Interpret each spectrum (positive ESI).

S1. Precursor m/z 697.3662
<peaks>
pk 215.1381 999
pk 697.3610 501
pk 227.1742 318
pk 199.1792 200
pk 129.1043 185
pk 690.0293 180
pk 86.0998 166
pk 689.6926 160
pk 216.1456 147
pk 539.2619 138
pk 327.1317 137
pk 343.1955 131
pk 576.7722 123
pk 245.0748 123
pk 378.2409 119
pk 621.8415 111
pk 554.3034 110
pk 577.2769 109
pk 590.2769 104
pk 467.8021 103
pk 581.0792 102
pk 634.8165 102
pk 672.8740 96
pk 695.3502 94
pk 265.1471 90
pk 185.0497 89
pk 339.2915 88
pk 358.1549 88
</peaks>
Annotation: Unknown. RT 274 s.

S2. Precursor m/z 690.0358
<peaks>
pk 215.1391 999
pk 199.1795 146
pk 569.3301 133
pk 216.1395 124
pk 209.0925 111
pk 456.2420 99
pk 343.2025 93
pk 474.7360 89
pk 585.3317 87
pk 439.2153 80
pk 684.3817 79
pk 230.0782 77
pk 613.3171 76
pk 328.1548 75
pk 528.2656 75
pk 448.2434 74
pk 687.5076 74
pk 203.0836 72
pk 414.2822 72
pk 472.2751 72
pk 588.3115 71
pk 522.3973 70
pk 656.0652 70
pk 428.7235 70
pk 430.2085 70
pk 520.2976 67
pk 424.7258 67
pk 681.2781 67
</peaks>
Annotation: Unassigned. RT 275 s.

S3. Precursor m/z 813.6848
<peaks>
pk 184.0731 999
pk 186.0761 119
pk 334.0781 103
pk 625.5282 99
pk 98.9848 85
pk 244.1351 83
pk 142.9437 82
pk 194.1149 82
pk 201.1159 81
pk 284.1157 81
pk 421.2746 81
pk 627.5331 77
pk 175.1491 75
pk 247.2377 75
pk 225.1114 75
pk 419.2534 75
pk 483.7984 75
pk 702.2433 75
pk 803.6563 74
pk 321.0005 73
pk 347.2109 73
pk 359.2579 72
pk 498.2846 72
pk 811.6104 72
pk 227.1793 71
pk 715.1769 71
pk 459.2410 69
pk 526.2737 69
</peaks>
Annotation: Fragments are those of a sphingomyelin. Mass fits SM 42:2;O2, C47H93N2O6P, as [M+H]+. Only the total of carbons and double bonds is known. RT 337 s.
Peaks:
- 98.9848: H4O4P+
- 227.1793: C17H23+
- 247.2377: C13H31N2O2+
- 359.2579: C23H35O3+
- 625.5282: C33H74N2O6P+

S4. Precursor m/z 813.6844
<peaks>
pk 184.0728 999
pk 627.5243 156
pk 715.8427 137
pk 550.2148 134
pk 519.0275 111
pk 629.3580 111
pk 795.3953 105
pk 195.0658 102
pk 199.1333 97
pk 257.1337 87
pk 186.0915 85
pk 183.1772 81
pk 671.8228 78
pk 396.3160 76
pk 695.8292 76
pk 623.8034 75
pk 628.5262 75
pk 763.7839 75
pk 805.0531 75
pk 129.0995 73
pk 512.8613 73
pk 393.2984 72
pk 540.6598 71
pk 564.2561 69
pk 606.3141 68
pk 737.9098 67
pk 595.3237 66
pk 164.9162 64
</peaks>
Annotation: Lipid: SM 42:2;O2 (C47H93N2O6P, [M+H]+). Sum composition; the individual chains are not resolved. RT 348 s.
Peaks:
- 186.0915: C12H12NO+
- 199.1333: C11H19O3+

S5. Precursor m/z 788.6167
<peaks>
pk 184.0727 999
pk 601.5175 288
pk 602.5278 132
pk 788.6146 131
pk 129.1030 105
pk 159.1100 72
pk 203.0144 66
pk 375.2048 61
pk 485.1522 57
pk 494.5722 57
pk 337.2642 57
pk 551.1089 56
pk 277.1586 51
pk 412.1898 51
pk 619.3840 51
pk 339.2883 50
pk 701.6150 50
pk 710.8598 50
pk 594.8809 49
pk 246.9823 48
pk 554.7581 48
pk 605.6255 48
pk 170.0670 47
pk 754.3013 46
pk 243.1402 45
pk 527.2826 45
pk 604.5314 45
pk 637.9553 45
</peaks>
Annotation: [M+H]+ of PC 36:1, C44H86NO8P (rule-based lipid annotation). RT 350 s.
Peaks:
- 277.1586: C20H21O+
- 339.2883: C21H39O3+
- 602.5278: C35H73NO4P+
- 788.6146: precursor

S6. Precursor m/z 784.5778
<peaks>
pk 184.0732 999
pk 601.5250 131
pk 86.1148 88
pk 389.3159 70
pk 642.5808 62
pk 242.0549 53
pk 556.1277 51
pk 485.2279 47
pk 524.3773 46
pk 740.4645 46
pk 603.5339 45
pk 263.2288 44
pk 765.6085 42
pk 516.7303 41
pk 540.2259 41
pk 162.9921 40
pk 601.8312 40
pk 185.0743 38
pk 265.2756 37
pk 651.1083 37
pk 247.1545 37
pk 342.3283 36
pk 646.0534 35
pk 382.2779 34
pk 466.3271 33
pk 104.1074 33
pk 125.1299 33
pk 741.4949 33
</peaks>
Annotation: Unassigned. RT 388 s.

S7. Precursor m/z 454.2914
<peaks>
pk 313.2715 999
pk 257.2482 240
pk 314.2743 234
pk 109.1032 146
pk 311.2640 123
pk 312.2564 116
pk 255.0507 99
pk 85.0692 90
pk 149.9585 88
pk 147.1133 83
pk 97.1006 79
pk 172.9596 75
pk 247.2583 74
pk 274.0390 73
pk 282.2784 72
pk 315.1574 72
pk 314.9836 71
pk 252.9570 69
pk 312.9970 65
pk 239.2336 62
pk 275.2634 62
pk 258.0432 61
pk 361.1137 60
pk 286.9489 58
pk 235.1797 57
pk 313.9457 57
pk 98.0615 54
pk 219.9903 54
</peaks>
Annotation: Lipid: LPE 16:0 (C21H44NO7P, [M+H]+). RT 393 s.
Peaks:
- 97.1006: C7H13+
- 149.9585: C2HNO5P+
- 282.2784: C18H36NO+

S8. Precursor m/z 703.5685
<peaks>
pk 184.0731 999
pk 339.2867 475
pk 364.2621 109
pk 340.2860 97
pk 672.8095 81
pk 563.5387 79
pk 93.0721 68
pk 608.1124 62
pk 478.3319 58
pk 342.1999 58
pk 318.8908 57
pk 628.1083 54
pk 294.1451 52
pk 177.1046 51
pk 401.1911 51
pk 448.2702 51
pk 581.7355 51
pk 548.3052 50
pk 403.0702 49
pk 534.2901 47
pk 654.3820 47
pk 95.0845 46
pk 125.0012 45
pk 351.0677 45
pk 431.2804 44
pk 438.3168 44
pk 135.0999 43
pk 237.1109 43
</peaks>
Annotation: No annotation. RT 395 s.

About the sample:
Source: Homo sapiens
MS platform: maXis
Study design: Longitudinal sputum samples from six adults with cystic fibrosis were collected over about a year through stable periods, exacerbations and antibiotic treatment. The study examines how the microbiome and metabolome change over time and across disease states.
Run details: method: Bruker maXis Impact II, C18 reversed-phase LC-MS/MS; material: sputum; clinical group: cystic fibrosis; extract: ethyl acetate and methanol
Title: Longitudinal CF Sputum Samples
